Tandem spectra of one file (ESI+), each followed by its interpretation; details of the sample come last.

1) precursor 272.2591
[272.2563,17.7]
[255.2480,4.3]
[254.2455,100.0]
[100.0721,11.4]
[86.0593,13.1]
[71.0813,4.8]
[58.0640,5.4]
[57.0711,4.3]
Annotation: C16H34NO2+; most likely C16H33NO2 as [M+H]+. No structure assigned. Retention time: 1512 s.
Candidates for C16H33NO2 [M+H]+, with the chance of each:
- CCCCCCCCCCCCN1CCOC(O)C1 (in silico) 0.11
- none of these 0.89
Fragment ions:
- 272.2563 C16H34NO2+ precursor
- 254.2455 C16H32NO+ loss of H2O
- 86.0593 C4H8NO+
- 58.0640 C3H8N+

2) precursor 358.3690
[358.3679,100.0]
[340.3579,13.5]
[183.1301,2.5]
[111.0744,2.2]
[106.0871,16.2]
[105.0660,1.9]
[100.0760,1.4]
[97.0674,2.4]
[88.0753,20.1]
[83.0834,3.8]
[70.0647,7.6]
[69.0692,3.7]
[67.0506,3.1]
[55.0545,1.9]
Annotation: Composition C22H48NO2+; not identified further. Retention time: 1721 s.
Fragment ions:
- 358.3679 C22H48NO2+ precursor
- 340.3579 C22H46NO+ loss of H2O
- 69.0692 C5H9+
- 55.0545 C4H7+

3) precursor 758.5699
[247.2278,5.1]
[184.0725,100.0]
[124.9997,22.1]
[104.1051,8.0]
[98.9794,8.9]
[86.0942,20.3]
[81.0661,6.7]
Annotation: Lipid: PC 34:2 (C42H80NO8P, [M+H]+). Retention time: 1599 s.
Fragment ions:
- 247.2278 C14H31O3+
- 184.0725 C5H15NO4P+
- 124.9997 C2H6O4P+

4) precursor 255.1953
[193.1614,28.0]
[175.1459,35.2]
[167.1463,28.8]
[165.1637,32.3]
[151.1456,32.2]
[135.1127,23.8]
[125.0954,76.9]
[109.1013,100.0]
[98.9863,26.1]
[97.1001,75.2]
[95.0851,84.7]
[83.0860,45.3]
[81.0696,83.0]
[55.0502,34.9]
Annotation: Composition C15H27O3+; not identified further. Retention time: 1300 s.
Fragment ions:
- 165.1637 C12H21+ loss of C3H6O3
- 125.0954 C8H13O+
- 109.1013 C8H13+
- 97.1001 C7H13+
- 95.0851 C7H11+
- 83.0860 C6H11+
- 81.0696 C6H9+

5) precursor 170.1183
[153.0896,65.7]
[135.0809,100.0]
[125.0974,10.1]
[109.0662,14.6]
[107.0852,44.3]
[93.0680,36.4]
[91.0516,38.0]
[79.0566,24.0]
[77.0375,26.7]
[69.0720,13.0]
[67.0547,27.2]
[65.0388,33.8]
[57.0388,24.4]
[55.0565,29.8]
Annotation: Composition C9H16NO2+; not identified further. Retention time: 1663 s.
Fragment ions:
- 153.0896 C9H13O2+ loss of NH3
- 135.0809 C9H11O+ loss of H2O + NH3
- 107.0852 C8H11+ loss of CH5NO2
- 77.0375 C6H5+ loss of C3H11NO2
- 67.0547 C5H7+
- 65.0388 C5H5+

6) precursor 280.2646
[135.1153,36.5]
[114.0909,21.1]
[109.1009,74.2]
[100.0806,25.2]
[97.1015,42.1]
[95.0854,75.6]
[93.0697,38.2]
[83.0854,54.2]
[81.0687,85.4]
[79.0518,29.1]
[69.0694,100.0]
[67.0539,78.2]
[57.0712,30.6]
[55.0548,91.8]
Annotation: Composition C18H34NO+; not identified further. Class: Fatty Acyls. Retention time: 1697 s.
Fragment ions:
- 135.1153 C10H15+
- 114.0909 C6H12NO+
- 109.1009 C8H13+
- 97.1015 C7H13+
- 95.0854 C7H11+
- 93.0697 C7H9+
- 83.0854 C6H11+
- 81.0687 C6H9+
- 69.0694 C5H9+
- 67.0539 C5H7+
- 55.0548 C4H7+

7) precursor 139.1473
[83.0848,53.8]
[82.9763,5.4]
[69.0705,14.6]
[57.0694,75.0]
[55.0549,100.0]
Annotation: Composition C10H19+; not identified further. Retention time: 1392 s.
Candidates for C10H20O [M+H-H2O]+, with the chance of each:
- 2,7-dimethyloct-6-en-2-ol, CC(C)=CCCCC(C)(C)O 0.22
- 2-Decanone, CCCCCCCCC(C)=O 0.09
- Menthol(-), CC1CCC(C(C)C)C(O)C1 0.08
- Dihydromyrcenol, C=CC(C)CCCC(C)(C)O 0.05
- none of these 0.56
Fragment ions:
- 83.0848 C6H11+ loss of C4H8
- 69.0705 C5H9+ loss of C5H10
- 57.0694 C4H9+ loss of C6H10
- 55.0549 C4H7+ loss of C6H12

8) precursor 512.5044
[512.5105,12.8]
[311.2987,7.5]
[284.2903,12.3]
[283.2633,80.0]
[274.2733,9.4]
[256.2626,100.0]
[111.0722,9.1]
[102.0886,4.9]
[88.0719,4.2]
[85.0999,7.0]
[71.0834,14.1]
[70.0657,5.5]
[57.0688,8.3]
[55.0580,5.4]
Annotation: Composition C32H66NO3+; not identified further. Retention time: 2027 s.
Fragment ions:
- 283.2633 C18H35O2+
- 274.2733 C16H36NO2+
- 256.2626 C16H34NO+
- 85.0999 C6H13+
- 70.0657 C4H8N+
- 57.0688 C4H9+

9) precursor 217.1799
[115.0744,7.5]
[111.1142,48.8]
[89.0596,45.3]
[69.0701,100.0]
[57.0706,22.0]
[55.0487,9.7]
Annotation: C12H25O3+; most likely C12H24O3 as [M+H]+. No structure assigned. Retention time: 1494 s.
Candidates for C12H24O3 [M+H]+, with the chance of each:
- CC(C)C(=O)OCC(C)(C)C(O)C(C)C 0.28
- (1-hydroxy-2,2,4-trimethylpentan-3-yl) 2-methylpropanoate, CC(C)C(=O)OC(C(C)C)C(C)(C)CO 0.07
- 3-hydroxy-2,4,4-trimethylpentyl 2-methylpropanoate, CC(C)C(=O)OCC(C)C(O)C(C)(C)C 0.03
- CC(C)C(=O)OC(C(C)CO)C(C)(C)C 0.03
- none of these 0.59
Fragment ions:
- 115.0744 C6H11O2+
- 69.0701 C5H9+
- 57.0706 C4H9+

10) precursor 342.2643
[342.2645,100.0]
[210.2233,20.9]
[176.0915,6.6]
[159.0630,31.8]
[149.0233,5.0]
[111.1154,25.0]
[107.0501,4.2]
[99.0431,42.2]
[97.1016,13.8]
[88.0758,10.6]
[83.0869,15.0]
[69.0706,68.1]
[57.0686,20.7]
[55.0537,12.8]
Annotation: Composition C19H36NO4+; not identified further. Retention time: 1130 s.
Fragment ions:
- 342.2645 C19H36NO4+ precursor
- 176.0915 C7H14NO4+
- 111.1154 C8H15+
- 107.0501 C7H7O+
- 99.0431 C5H7O2+
- 97.1016 C7H13+
- 88.0758 C4H10NO+
- 69.0706 C5H9+
- 57.0686 C4H9+
- 55.0537 C4H7+

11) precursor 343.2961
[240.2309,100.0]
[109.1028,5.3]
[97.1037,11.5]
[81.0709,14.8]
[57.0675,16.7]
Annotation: Composition C19H39N2O3+; not identified further. Class: Carboxylic acids and derivatives. Retention time: 1423 s.
Fragment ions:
- 240.2309 C15H30NO+
- 81.0709 C6H9+

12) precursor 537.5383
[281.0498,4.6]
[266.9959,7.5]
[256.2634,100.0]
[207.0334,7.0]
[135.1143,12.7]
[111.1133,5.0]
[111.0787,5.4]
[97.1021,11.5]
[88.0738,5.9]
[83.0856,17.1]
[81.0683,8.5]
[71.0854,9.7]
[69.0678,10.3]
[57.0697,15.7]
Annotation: Composition C34H69N2O2+; not identified further. Class: Fatty Acyls. Retention time: 1721 s.
Fragment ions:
- 256.2634 C16H34NO+
- 97.1021 C7H13+
- 83.0856 C6H11+
- 71.0854 C5H11+
- 57.0697 C4H9+

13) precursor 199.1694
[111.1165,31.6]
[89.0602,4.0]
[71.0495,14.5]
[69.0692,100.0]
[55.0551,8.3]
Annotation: Composition C12H23O2+; not identified further. Retention time: 1506 s.
Fragment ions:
- 111.1165 C8H15+ loss of C4H8O2
- 71.0495 C4H7O+
- 69.0692 C5H9+
- 55.0551 C4H7+

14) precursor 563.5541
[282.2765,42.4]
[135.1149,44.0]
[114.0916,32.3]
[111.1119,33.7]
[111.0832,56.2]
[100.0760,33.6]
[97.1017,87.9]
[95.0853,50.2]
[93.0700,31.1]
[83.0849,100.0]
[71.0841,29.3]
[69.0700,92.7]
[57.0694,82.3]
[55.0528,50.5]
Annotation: Composition C36H71N2O2+; not identified further. Class: Fatty Acyls. Retention time: 1748 s.
Fragment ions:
- 282.2765 C18H36NO+
- 114.0916 C6H12NO+
- 100.0760 C5H10NO+
- 97.1017 C7H13+
- 95.0853 C7H11+
- 93.0700 C7H9+
- 83.0849 C6H11+
- 69.0700 C5H9+
- 57.0694 C4H9+

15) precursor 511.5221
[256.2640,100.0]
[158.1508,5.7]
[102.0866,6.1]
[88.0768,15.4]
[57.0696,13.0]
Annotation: Composition C32H67N2O2+; not identified further. Retention time: 1732 s.
Fragment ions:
- 256.2640 C16H34NO+
- 57.0696 C4H9+

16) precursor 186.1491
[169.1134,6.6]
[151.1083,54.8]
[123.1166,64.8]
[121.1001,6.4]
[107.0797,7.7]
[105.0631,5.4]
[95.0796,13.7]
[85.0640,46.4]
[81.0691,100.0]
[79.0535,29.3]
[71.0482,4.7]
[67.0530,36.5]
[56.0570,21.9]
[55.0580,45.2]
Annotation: Composition C10H20NO2+; not identified further. Retention time: 1656 s.
Fragment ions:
- 123.1166 C9H15+ loss of CH5NO2
- 121.1001 C9H13+ loss of CH7NO2
- 85.0640 C5H9O+
- 81.0691 C6H9+
- 79.0535 C6H7+
- 71.0482 C4H7O+
- 67.0530 C5H7+

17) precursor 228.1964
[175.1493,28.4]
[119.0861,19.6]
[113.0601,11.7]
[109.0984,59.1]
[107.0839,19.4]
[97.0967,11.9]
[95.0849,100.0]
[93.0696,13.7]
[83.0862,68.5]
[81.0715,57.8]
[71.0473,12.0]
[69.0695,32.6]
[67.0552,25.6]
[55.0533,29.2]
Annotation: Composition C13H26NO2+; not identified further. Retention time: 1341 s.
Fragment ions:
- 119.0861 C9H11+
- 113.0601 C6H9O2+
- 95.0849 C7H11+
- 93.0696 C7H9+
- 83.0862 C6H11+
- 69.0695 C5H9+
- 67.0552 C5H7+
- 55.0533 C4H7+

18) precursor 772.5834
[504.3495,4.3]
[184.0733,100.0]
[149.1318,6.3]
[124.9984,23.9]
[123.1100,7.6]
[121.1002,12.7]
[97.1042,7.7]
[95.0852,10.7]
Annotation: Composition C43H83NO8P+; not identified further. Class: Glycerophospholipids. Retention time: 2030 s.
Fragment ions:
- 184.0733 C5H15NO4P+
- 149.1318 C11H17+
- 124.9984 C2H6O4P+
- 121.1002 C9H13+
- 95.0852 C7H11+

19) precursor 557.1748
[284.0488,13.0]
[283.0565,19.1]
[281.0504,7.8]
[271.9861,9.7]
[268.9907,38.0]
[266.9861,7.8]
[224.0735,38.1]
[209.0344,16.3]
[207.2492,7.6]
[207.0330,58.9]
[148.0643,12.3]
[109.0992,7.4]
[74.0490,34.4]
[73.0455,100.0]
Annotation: Unknown. Retention time: 1732 s.

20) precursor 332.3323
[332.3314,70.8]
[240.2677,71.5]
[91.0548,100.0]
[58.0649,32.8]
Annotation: [M]+ of C23H42N: Benzyl-dimethyl-tetradecylammonium, CCCCCCCCCCCCCC[N+](C)(C)Cc1ccccc1, or an isomer much like it. Class: Benzene and substituted derivatives. Retention time: 1686 s.
Candidates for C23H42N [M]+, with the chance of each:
- Benzyl-dimethyl-tetradecylammonium, CCCCCCCCCCCCCC[N+](C)(C)Cc1ccccc1 0.96
- none of these 0.04
Fragment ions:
- 332.3314 C23H42N+ precursor
- 240.2677 C16H34N+ loss of C7H8
- 91.0548 C7H7+
- 58.0649 C3H8N+

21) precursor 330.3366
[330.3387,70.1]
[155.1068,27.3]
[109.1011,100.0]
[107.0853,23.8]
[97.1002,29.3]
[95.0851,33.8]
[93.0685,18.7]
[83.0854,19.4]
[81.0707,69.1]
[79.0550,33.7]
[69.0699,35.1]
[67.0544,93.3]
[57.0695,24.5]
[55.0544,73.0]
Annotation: Ion formula probably C20H44NO2+. Retention time: 1658 s.
Fragment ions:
- 330.3387 C20H44NO2+ precursor
- 109.1011 C8H13+
- 107.0853 C8H11+
- 97.1002 C7H13+
- 95.0851 C7H11+
- 93.0685 C7H9+
- 83.0854 C6H11+
- 81.0707 C6H9+
- 79.0550 C6H7+
- 69.0699 C5H9+
- 67.0544 C5H7+
- 57.0695 C4H9+
- 55.0544 C4H7+

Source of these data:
Acquired on: 6530A Q-TOF LC/MS
Sample: run type: blank
Project: Vibrio cholerae in planktonic and biofilm growth modes exposed to Ag nanoparticles
Tags: vibrio cholerae, silver nanoparticles, planktonic, biofilm
